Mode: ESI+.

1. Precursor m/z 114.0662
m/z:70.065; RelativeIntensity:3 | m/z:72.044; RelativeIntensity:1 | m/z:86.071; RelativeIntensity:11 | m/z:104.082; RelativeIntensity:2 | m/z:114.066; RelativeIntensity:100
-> Likely formula C4H7N3O ([M+H]+, ion C4H8N3O+). RT 0.3 min.
Structure candidates for C4H7N3O [M+H]+, most likely first: 0.28 Creatinine, Cn1cc(O)nc1N; 0.72 none of these
Fragment ions: 72.044 C3H6NO+ loss of CH2N2; 86.071 C3H8N3+ loss of CO; 114.066 precursor

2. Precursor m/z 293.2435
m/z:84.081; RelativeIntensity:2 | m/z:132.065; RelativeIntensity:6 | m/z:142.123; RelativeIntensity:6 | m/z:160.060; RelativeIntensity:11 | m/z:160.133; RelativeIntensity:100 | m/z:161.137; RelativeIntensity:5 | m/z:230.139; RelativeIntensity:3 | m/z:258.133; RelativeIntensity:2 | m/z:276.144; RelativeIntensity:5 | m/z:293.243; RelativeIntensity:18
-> C14H32N2O4, seen as [M+H]+; assigned to Edetol, CC(O)CN(CCN(CC(C)O)CC(C)O)CC(C)O. Class: Organonitrogen compounds. RT 0.4 min.
Structure candidates for C14H32N2O4 [M+H]+, most likely first: 0.92 Edetol, CC(O)CN(CCN(CC(C)O)CC(C)O)CC(C)O; 0.08 none of these
Fragment ions: 132.065 C5H10NO3+; 142.123 C8H16NO+; 160.133 C8H18NO2+ (*CCN(CC(C)O)CC(C)O); 293.243 precursor

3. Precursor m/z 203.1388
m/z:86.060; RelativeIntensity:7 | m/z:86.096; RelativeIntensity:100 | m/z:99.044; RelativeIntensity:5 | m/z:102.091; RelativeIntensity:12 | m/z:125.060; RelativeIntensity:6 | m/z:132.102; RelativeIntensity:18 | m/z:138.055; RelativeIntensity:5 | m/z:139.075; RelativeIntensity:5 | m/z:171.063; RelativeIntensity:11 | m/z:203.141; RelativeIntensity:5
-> Likely formula C9H18N2O3 ([M+H]+, ion C9H19N2O3+). RT 0.4 min.
Structure candidates for C9H18N2O3 [M+H]+, most likely first: 0.06 Ala-Ile, CCC(C)C(NC(=O)C(C)N)C(=O)O; 0.04 Ala-Leu, CC(C)CC(NC(=O)C(C)N)C(=O)O; 0.04 Leu-ala, CC(C)CC(N)C(=O)NC(C)C(=O)O; 0.86 none of these
Fragment ions: 86.060 C4H8NO+; 86.096 C5H12N+; 99.044 C5H7O2+; 102.091 C5H12NO+; 125.060 C7H9O2+ loss of C2H10N2O; 132.102 C6H14NO2+ loss of C3H5NO; 139.075 C8H11O2+ loss of CH8N2O; 203.141 precursor

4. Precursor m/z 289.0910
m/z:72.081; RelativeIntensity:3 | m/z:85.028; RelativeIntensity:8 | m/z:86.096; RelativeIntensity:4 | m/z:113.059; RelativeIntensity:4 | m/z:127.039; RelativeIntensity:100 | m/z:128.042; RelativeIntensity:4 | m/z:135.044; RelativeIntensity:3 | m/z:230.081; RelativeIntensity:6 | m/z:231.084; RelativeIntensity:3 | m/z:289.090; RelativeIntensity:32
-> The ion is C12H17O8+. Class: Organooxygen compounds. RT 0.5 min.
Fragment ions: 85.028 C4H5O2+; 113.059 C6H9O2+; 127.039 C6H7O3+; 289.090 precursor

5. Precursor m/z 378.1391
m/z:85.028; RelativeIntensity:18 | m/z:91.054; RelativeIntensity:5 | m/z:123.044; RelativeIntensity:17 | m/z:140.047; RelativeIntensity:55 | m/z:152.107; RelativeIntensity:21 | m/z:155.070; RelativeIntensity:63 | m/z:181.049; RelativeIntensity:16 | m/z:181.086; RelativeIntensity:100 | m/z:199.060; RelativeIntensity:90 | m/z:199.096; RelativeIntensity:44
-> The ion is C15H24NO10+. RT 0.7 min.
Fragment ions: 85.028 C4H5O2+; 91.054 C7H7+; 123.044 C7H7O2+; 140.047 C7H8O3+•; 152.107 C9H14NO+; 155.070 C8H11O3+; 181.049 C9H9O4+; 181.086 C10H13O3+; 199.060 C9H11O5+; 199.096 C10H15O4+

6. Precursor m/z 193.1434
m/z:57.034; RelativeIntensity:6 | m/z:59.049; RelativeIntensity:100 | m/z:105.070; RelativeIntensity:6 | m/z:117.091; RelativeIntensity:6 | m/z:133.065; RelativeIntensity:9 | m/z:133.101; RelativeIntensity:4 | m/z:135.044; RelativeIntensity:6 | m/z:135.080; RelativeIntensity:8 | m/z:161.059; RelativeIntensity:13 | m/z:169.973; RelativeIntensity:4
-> Likely formula C9H20O4 ([M+H]+, ion C9H21O4+). RT 2.0 min.
Structure candidates for C9H20O4 [M+H]+, most likely first: 0.11 2-[2-(2-hydroxypropoxy)propoxy]propan-1-ol, CC(O)COC(C)COC(C)CO; 0.89 none of these
Fragment ions: 57.034 C3H5O+; 59.049 C3H7O+; 105.070 C8H9+ loss of CH12O4; 117.091 C6H13O2+ loss of C3H8O2

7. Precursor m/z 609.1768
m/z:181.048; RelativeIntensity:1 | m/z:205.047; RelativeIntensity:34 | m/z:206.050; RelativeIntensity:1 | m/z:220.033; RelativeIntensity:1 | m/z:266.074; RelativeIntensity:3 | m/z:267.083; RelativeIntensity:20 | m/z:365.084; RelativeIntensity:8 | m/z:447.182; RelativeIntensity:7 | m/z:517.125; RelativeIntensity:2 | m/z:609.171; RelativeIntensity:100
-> Unassigned. RT 2.7 min.

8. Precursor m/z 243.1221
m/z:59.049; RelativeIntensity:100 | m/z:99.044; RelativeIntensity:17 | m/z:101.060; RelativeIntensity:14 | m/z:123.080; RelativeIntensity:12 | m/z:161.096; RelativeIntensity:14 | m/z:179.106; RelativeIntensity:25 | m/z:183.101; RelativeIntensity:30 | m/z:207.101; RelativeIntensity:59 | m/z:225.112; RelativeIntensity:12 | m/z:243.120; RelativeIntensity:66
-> Not annotated. RT 3.1 min.

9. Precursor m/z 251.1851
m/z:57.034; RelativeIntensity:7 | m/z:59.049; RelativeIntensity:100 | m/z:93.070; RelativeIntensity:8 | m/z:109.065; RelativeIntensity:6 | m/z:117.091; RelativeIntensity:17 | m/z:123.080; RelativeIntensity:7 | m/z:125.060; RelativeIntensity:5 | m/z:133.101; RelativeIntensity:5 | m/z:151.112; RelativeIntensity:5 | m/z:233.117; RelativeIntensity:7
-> Likely formula C12H26O5 ([M+H]+, ion C12H27O5+). RT 3.3 min.
Structure candidates for C12H26O5 [M+H]+, most likely first: 0.48 Tetrapropylene glycol, CC(O)COC(C)COC(C)COC(C)CO; 0.05 CC(O)COCC(C)OC(C)COCC(C)O; 0.04 1-[2-[2-(2-hydroxypropoxy)propoxy]propoxy]propan-2-ol, CC(O)COCC(C)OCC(C)OCC(C)O; 0.04 CC(O)COC(C)COCC(C)OCC(C)O; 0.39 none of these
Fragment ions: 57.034 C3H5O+; 59.049 C3H7O+; 93.070 C7H9+; 109.065 C7H9O+; 117.091 C6H13O2+; 123.080 C8H11O+; 125.060 C7H9O2+; 133.101 C10H13+; 151.112 C10H15O+

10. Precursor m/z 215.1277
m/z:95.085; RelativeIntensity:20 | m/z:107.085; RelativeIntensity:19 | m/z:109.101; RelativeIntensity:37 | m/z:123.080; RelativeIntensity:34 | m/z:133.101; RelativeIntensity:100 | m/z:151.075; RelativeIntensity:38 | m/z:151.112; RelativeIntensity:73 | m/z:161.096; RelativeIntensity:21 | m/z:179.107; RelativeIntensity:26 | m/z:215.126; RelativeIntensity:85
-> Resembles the [M+H]+ spectrum of Dodecanedioic acid (O=C(O)CCCCCCCCCCC(=O)O, m/z 231.1591); the precursor differs by -CH4. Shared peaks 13, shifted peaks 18. Ion C11H19O4+, neutral C11H18O4. The formula is firmer than the structure. RT 3.4 min.
Fragment ions: 95.085 C7H11+; 107.085 C8H11+; 109.101 C8H13+; 133.101 C10H13+ loss of CH6O4; 151.112 C10H15O+ loss of CH2O2 + H2O; 161.096 C11H13O+ loss of 3 H2O; 179.107 C11H15O2+ loss of 2 H2O; 215.126 precursor

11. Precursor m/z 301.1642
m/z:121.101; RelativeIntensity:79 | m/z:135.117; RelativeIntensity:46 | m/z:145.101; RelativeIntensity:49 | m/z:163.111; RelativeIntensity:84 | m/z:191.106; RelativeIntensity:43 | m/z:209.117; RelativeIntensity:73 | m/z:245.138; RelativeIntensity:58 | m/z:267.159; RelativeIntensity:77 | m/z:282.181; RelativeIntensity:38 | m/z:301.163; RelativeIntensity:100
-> The ion is C15H25O6+. RT 3.4 min.
Fragment ions: 121.101 C9H13+; 135.117 C10H15+; 145.101 C11H13+; 163.111 C11H15O+; 191.106 C12H15O2+; 209.117 C12H17O3+ loss of C3H8O3; 245.138 C12H21O5+ loss of C3H4O; 301.163 precursor

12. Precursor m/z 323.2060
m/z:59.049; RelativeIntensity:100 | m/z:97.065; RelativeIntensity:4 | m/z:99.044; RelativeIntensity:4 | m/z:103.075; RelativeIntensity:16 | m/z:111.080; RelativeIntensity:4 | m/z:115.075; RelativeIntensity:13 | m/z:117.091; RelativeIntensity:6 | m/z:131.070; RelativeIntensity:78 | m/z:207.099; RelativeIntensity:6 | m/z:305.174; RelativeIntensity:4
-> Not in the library, but it fragments like PPG (5) (CC(O)COC(C)COC(C)COC(C)COC(C)CO) offset by +13.9793 = +O -H2. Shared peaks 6, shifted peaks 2. Formula C15H30O7, [M+H]+. The scaffold is a hypothesis. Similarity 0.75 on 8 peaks. RT 3.7 min.
Fragment ions: 59.049 C3H7O+; 115.075 C6H11O2+; 117.091 C6H13O2+; 131.070 C6H11O3+

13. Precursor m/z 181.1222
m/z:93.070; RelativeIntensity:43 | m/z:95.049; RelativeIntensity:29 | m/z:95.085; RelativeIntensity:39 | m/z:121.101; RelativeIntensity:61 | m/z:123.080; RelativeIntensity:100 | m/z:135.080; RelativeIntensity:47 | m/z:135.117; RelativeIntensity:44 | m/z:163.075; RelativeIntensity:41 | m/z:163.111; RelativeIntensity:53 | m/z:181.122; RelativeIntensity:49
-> The ion is C11H17O2+. RT 4.1 min.
Fragment ions: 93.070 C7H9+ loss of C4H8O2; 95.049 C6H7O+ loss of C5H10O; 95.085 C7H11+ loss of C4H6O2; 121.101 C9H13+ loss of C2H4O2; 123.080 C8H11O+ loss of C3H6O; 135.080 C9H11O+ loss of C2H6O; 135.117 C10H15+ loss of CH2O2; 163.111 C11H15O+ loss of H2O; 181.122 precursor

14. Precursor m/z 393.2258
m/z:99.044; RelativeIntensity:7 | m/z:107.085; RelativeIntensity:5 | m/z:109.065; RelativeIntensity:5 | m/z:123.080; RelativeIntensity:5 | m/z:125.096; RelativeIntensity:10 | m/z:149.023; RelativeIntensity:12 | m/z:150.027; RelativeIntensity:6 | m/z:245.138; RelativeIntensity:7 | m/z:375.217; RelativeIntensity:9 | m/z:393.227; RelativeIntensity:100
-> Best ion formula, uncertain: C22H33O6+. RT 4.2 min.
Fragment ions: 99.044 C5H7O2+; 107.085 C8H11+; 109.065 C7H9O+; 123.080 C8H11O+; 125.096 C8H13O+; 149.023 C8H5O3+; 245.138 C12H21O5+; 375.217 C22H31O5+ loss of H2O; 393.227 precursor

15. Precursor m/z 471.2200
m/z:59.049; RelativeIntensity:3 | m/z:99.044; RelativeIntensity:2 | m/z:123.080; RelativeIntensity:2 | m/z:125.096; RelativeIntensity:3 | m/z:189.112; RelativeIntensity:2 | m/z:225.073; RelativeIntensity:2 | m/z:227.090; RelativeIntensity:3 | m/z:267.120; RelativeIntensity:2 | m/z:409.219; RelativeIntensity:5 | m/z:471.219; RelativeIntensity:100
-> Likely formula C21H36O10 ([M+Na]+, ion C21H36NaO10+). RT 4.2 min.
Fragment ions: 59.049 C3H7O+; 99.044 C5H7O2+; 123.080 C8H11O+; 125.096 C8H13O+; 189.112 C9H17O4+; 225.073 C9H14NaO5+; 227.090 C9H16NaO5+; 267.120 C12H20NaO5+; 409.219 C20H34NaO7+ loss of CH2O3; 471.219 precursor

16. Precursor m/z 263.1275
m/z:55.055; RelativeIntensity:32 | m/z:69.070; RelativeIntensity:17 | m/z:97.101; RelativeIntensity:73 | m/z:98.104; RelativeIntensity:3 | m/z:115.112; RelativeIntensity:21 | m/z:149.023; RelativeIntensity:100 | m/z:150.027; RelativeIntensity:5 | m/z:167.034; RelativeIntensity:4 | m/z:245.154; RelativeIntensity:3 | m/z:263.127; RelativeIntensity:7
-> The ion is C15H19O4+. RT 4.3 min.
Fragment ions: 55.055 C4H7+; 69.070 C5H9+; 97.101 C7H13+; 115.112 C7H15O+; 149.023 C8H5O3+; 263.127 precursor

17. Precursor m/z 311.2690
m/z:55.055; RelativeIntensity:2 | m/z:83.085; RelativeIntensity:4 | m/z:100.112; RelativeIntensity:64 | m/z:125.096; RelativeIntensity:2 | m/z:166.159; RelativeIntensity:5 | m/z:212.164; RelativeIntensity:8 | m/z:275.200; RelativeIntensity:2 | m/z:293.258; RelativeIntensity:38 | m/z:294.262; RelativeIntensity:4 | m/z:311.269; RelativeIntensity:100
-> The ion is C18H35N2O2+. RT 4.4 min.
Fragment ions: 83.085 C6H11+; 100.112 C6H14N+; 166.159 C11H20N+; 212.164 C12H22NO2+ loss of C6H13N; 293.258 C18H33N2O+ loss of H2O; 311.269 precursor

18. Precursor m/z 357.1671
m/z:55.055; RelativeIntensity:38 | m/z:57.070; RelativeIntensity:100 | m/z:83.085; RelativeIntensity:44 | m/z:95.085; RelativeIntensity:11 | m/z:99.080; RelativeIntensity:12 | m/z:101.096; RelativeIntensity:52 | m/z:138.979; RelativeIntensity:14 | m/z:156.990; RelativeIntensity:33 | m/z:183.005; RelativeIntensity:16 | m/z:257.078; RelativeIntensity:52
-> Likely formula C14H29O8P ([M+H]+, ion C14H30O8P+). RT 5.0 min.
Structure candidates for C14H29O8P [M+H]+, most likely first: 0.15 CCCCOCCOP(=O)(OCCOCCCC)OCC(=O)O (in silico); 0.85 none of these
Fragment ions: 55.055 C4H7+; 57.070 C4H9+; 83.085 C6H11+; 95.085 C7H11+; 99.080 C6H11O+; 101.096 C6H13O+; 138.979 C2H4O5P+; 156.990 C2H6O6P+; 183.005 C4H8O6P+; 257.078 C8H18O7P+

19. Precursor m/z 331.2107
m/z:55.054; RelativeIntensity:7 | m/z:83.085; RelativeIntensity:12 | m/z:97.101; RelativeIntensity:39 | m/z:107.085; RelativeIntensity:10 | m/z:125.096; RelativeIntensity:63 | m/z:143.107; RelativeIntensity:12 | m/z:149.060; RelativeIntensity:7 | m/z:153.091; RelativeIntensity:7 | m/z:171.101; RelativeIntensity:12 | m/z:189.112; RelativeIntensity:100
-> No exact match. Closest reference: MG 9:1;O2 ([M+H]+ 263.1489), shifted by +68.0626 (+C5H8). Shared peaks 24, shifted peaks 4. So [M+H]+ of C17H30O6. The formula is firmer than the structure. RT 5.2 min.
Fragment ions: 55.054 C4H7+; 83.085 C6H11+; 97.101 C7H13+; 107.085 C8H11+; 125.096 C8H13O+; 143.107 C8H15O2+; 153.091 C9H13O2+; 171.101 C9H15O3+; 189.112 C9H17O4+

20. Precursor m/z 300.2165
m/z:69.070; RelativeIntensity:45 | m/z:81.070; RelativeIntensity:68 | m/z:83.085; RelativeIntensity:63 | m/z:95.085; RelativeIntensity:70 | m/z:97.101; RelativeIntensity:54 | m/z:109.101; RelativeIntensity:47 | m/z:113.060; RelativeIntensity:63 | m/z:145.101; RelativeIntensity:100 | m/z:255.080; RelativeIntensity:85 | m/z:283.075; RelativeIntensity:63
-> Likely formula C16H26O4 ([M+NH4]+, ion C16H30NO4+). RT 5.5 min.
Fragment ions: 69.070 C5H9+; 81.070 C6H9+; 83.085 C6H11+; 95.085 C7H11+; 97.101 C7H13+; 109.101 C8H13+; 113.060 C6H9O2+; 145.101 C11H13+

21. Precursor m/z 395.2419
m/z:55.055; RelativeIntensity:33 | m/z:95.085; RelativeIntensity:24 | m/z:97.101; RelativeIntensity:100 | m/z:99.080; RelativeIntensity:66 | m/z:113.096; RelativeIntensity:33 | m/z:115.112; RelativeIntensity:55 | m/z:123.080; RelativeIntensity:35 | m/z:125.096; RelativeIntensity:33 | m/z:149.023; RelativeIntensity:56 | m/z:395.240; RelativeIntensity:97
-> Best ion formula, uncertain: C22H35O6+. RT 5.6 min.
Fragment ions: 55.055 C4H7+; 95.085 C7H11+; 97.101 C7H13+; 99.080 C6H11O+; 113.096 C7H13O+; 115.112 C7H15O+; 123.080 C8H11O+; 125.096 C8H13O+; 149.023 C8H5O3+; 395.240 precursor

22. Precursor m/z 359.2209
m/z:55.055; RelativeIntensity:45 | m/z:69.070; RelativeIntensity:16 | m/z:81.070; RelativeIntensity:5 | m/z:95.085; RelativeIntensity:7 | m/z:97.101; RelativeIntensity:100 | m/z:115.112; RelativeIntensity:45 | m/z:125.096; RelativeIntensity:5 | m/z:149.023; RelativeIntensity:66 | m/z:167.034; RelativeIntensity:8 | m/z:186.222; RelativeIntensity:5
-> The ion is C22H31O4+. RT 5.6 min.
Fragment ions: 55.055 C4H7+; 69.070 C5H9+; 81.070 C6H9+; 95.085 C7H11+; 97.101 C7H13+; 115.112 C7H15O+; 125.096 C8H13O+; 149.023 C8H5O3+; 167.034 C8H7O4+

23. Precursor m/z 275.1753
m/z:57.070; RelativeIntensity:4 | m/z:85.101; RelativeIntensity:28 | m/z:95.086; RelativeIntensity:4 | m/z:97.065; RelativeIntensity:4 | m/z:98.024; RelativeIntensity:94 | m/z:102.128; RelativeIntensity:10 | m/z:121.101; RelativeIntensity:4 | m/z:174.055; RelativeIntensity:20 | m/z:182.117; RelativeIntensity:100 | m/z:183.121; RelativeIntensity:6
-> Likely formula C16H22N2O2 ([M+H]+, ion C16H23N2O2+). RT 5.7 min.
Fragment ions: 57.070 C4H9+; 85.101 C6H13+; 95.086 C7H11+; 98.024 C4H4NO2+; 102.128 C6H16N+; 121.101 C9H13+; 174.055 C10H8NO2+; 182.117 C10H16NO2+ loss of C6H7N

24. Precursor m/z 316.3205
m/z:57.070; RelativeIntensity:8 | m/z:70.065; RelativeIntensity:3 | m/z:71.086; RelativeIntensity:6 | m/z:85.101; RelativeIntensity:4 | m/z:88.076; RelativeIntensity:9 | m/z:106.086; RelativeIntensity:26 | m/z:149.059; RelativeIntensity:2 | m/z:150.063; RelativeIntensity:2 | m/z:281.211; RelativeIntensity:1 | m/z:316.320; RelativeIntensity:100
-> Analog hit: 2,2'-(Tetradecylimino)diethanol | CCCCCCCCCCCCCCN(CCO)CCO | [M+H]+ | delta +14.0157 | +CH2. 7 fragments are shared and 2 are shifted. That gives C19H41NO2 ([M+H]+). The link is tentative. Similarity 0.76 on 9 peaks. RT 5.9 min.
Fragment ions: 57.070 C4H9+; 70.065 C4H8N+; 71.086 C5H11+; 85.101 C6H13+; 88.076 C4H10NO+; 106.086 C4H12NO2+; 316.320 precursor

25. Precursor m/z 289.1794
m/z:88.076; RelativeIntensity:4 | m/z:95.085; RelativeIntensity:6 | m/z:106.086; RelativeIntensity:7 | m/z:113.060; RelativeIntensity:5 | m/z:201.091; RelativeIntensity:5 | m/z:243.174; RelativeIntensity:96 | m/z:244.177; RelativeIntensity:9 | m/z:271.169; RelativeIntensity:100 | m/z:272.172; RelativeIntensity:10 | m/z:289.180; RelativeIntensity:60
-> Likely formula C18H24O3 ([M+H]+, ion C18H25O3+). RT 5.9 min.
Fragment ions: 95.085 C7H11+; 113.060 C6H9O2+; 201.091 C13H13O2+ loss of C5H12O; 243.174 C17H23O+ loss of CH2O2; 271.169 C18H23O2+ loss of H2O; 289.180 precursor

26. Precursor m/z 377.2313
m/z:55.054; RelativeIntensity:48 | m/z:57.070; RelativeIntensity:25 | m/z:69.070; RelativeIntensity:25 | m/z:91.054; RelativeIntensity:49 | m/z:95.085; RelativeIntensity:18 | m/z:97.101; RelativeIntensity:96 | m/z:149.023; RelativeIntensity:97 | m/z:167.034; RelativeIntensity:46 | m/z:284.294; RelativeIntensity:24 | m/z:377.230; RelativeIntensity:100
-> The ion is C22H33O5+. RT 5.9 min.
Fragment ions: 55.054 C4H7+; 57.070 C4H9+; 69.070 C5H9+; 91.054 C7H7+; 95.085 C7H11+; 97.101 C7H13+; 149.023 C8H5O3+; 167.034 C8H7O4+; 377.230 precursor

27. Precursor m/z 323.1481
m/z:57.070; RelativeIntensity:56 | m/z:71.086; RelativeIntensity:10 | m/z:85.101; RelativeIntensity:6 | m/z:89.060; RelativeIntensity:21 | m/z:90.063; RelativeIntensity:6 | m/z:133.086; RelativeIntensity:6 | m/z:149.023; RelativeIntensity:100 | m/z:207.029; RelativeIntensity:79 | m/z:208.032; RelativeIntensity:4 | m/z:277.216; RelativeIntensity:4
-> Likely formula C17H22O6 ([M+H]+, ion C17H23O6+). Class: Benzene and substituted derivatives. RT 6.1 min.
Fragment ions: 57.070 C4H9+; 71.086 C5H11+; 85.101 C6H13+; 89.060 C4H9O2+; 133.086 C6H13O3+; 149.023 C8H5O3+; 207.029 C10H7O5+

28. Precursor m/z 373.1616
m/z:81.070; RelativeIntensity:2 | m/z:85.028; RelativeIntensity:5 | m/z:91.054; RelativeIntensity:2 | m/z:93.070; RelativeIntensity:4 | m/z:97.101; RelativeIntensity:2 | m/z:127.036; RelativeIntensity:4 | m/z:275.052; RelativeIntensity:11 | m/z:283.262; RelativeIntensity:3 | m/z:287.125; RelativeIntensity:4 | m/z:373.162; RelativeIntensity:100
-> Likely formula C19H26O6 ([M+Na]+, ion C19H26NaO6+). RT 6.2 min.
Fragment ions: 81.070 C6H9+; 85.028 C4H5O2+; 91.054 C7H7+; 93.070 C7H9+; 97.101 C7H13+; 127.036 C4H8NaO3+; 275.052 C12H12NaO6+ loss of C7H14; 287.125 C15H20NaO4+ loss of C4H6O2; 373.162 precursor

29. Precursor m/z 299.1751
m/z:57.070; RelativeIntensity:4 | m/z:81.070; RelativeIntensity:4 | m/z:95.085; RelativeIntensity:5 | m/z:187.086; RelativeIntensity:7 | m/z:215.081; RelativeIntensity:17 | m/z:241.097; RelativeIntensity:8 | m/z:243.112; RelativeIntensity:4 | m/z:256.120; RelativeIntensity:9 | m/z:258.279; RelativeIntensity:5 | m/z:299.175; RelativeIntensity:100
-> [M+H]+ of C18H22N2O2. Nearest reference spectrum 6PPD-quinone, CC(C)CC(C)NC1=CC(=O)C(Nc2ccccc2)=CC1=O; the fit is partial, so an isomer is as likely. RT 6.4 min.
Fragment ions: 81.070 C6H9+; 95.085 C7H11+; 187.086 C11H11N2O+; 215.081 C12H11N2O2+ loss of C6H12; 241.097 C14H13N2O2+ loss of C4H10; 243.112 C14H15N2O2+ loss of C4H8; 256.120 C15H16N2O2+•; 299.175 precursor

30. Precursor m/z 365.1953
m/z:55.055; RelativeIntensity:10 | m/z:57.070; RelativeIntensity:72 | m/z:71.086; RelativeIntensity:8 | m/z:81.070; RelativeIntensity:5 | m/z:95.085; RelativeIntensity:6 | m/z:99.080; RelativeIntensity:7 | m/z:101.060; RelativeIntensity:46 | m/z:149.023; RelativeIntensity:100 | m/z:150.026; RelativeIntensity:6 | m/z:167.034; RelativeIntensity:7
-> Likely formula C20H28O6 ([M+H]+, ion C20H29O6+). RT 6.4 min.
Fragment ions: 55.055 C4H7+; 57.070 C4H9+; 71.086 C5H11+; 81.070 C6H9+; 95.085 C7H11+; 99.080 C6H11O+; 101.060 C5H9O2+; 149.023 C8H5O3+; 167.034 C8H7O4+

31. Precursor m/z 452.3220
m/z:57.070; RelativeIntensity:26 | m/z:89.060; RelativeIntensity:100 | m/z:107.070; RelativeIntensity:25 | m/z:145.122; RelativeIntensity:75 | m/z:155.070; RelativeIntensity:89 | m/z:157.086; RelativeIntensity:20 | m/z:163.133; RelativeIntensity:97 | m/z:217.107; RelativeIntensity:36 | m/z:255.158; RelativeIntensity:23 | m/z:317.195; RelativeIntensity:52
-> Bis[2-(2-butoxyethoxy)ethyl] hexandioate, CCCCOCCOCCOC(=O)CCCCC(=O)OCCOCCOCCCC or a close isomer (C22H42O8, [M+NH4]+). RT 6.6 min.
Structure candidates for C22H42O8 [M+NH4]+, most likely first: 0.46 Bis[2-(2-butoxyethoxy)ethyl] hexandioate, CCCCOCCOCCOC(=O)CCCCC(=O)OCCOCCOCCCC; 0.03 bis[2-(2-butoxyethoxy)ethyl] 2-propylpropanedioate, CCCCOCCOCCOC(=O)C(CCC)C(=O)OCCOCCOCCCC; 0.51 none of these
Fragment ions: 57.070 C4H9+; 89.060 C4H9O2+; 107.070 C4H11O3+; 145.122 C8H17O2+; 155.070 C8H11O3+; 157.086 C8H13O3+; 163.133 C8H19O3+; 217.107 C10H17O5+

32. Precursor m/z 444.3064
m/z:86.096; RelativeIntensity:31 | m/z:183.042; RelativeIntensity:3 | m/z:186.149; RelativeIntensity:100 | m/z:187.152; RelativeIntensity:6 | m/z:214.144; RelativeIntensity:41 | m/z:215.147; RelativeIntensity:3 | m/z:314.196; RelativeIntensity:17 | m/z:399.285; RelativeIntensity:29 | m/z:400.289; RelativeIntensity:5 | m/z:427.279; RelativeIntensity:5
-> Likely formula C22H38N2O6 ([M+NH4]+, ion C22H42N3O6+). RT 6.6 min.
Structure candidates for C22H38N2O6 [M+NH4]+, most likely first: 0.34 Angolide, CCC(C)C1N=C(O)C(C(C)C)OC(=O)C(C(C)CC)N=C(O)C(C(C)C)OC1=O; 0.12 CC(C)C1OC(=O)C(C(C)C)N(C)C(=O)C(C(C)C)OC(=O)C(C(C)C)N(C)C1=O; 0.54 none of these
Fragment ions: 86.096 C5H12N+; 186.149 C10H20NO2+; 214.144 C11H20NO3+; 314.196 C16H28NO5+; 399.285 C21H39N2O5+ loss of CH3NO; 427.279 C22H39N2O6+ loss of NH3

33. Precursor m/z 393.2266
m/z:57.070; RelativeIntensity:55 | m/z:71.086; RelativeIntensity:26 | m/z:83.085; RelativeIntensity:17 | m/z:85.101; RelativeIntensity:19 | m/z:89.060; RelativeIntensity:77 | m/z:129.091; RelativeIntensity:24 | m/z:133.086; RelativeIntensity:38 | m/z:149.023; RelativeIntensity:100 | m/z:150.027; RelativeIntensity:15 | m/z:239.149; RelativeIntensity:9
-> Likely formula C22H32O6 ([M+H]+, ion C22H33O6+). RT 7.0 min.
Fragment ions: 57.070 C4H9+; 71.086 C5H11+; 83.085 C6H11+; 85.101 C6H13+; 129.091 C7H13O2+; 149.023 C8H5O3+; 239.149 C10H23O6+

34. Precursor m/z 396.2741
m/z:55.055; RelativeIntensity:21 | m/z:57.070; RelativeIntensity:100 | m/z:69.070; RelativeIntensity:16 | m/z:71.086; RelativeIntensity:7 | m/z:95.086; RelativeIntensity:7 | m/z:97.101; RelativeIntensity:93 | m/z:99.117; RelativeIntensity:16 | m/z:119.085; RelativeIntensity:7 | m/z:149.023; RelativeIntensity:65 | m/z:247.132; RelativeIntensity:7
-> Likely formula C22H34O5 ([M+NH4]+, ion C22H38NO5+). RT 7.0 min.
Fragment ions: 55.055 C4H7+; 57.070 C4H9+; 69.070 C5H9+; 71.086 C5H11+; 95.086 C7H11+; 97.101 C7H13+; 99.117 C7H15+; 119.085 C9H11+; 149.023 C8H5O3+

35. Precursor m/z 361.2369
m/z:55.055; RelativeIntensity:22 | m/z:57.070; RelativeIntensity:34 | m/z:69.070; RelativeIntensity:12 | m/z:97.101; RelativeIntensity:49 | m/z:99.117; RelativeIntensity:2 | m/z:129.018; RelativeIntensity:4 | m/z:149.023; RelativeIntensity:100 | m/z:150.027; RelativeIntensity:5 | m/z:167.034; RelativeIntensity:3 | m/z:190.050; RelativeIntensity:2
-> The ion is C22H33O4+. RT 7.2 min.
Fragment ions: 55.055 C4H7+; 57.070 C4H9+; 69.070 C5H9+; 97.101 C7H13+; 149.023 C8H5O3+

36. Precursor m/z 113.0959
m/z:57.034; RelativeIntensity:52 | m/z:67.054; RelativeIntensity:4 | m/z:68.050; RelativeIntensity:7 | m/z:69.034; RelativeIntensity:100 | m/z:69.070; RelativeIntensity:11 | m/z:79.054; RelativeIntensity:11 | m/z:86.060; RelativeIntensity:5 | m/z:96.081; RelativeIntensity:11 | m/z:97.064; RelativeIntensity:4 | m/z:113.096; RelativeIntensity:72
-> The ion is C7H13O+. RT 7.4 min.
Fragment ions: 57.034 C3H5O+ loss of C4H8; 69.034 C4H5O+ loss of C3H8; 69.070 C5H9+ loss of C2H4O; 79.054 C6H7+ loss of CH6O; 113.096 precursor

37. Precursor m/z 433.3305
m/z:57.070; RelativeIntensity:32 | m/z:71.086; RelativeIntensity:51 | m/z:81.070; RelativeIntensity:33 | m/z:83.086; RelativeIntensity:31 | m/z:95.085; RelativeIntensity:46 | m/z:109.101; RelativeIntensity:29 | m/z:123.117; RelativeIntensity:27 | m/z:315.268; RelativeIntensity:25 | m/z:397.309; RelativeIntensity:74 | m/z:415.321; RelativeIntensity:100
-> The ion is C27H45O4+. RT 7.6 min.
Fragment ions: 57.070 C4H9+; 71.086 C5H11+; 81.070 C6H9+; 83.086 C6H11+; 95.085 C7H11+; 109.101 C8H13+; 123.117 C9H15+; 315.268 C22H35O+; 397.309 C27H41O2+ loss of 2 H2O; 415.321 C27H43O3+ loss of H2O

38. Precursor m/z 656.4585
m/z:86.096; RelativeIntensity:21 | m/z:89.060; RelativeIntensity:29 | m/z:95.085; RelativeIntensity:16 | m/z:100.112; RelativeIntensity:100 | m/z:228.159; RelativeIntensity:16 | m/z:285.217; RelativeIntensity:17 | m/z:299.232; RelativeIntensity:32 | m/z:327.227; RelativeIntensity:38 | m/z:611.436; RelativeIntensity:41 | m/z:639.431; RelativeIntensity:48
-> Likely formula C33H58N4O8 ([M+NH4]+, ion C33H62N5O8+). RT 7.7 min.
Structure candidates for C33H58N4O8 [M+NH4]+, most likely first: 0.10 CC(C)CC1NC(=O)C(C(C)C)NC(=O)CC(C)COC(=O)C(CC(C)C)N(C)C(=O)C(C(C)C)NC(=O)C(C(C)C)OC1=O; 0.06 Sporidesmolide-I, CC(C)CC1N=C(O)C(C(C)C)N=C(O)C(C(C)C)OC(=O)C(CC(C)C)N(C)C(=O)C(C(C)C)N=C(O)C(C(C)C)OC1=O; 0.84 none of these
Fragment ions: 86.096 C5H12N+; 95.085 C7H11+; 100.112 C6H14N+; 228.159 C12H22NO3+; 285.217 C15H29N2O3+; 299.232 C16H31N2O3+; 327.227 C17H31N2O4+; 611.436 C32H59N4O7+ loss of CH3NO; 639.431 C33H59N4O8+ loss of NH3

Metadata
Source given for the study: built environment
MS platform: Q Exactive
Method: C18 positive ESI Q Exactive Plus
Material: cloth surface swab
Surface location: floor_by_exit
Extract: 50% ethanol
Setting: research building
Dataset: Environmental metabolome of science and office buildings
Tags: built environment
MassIVE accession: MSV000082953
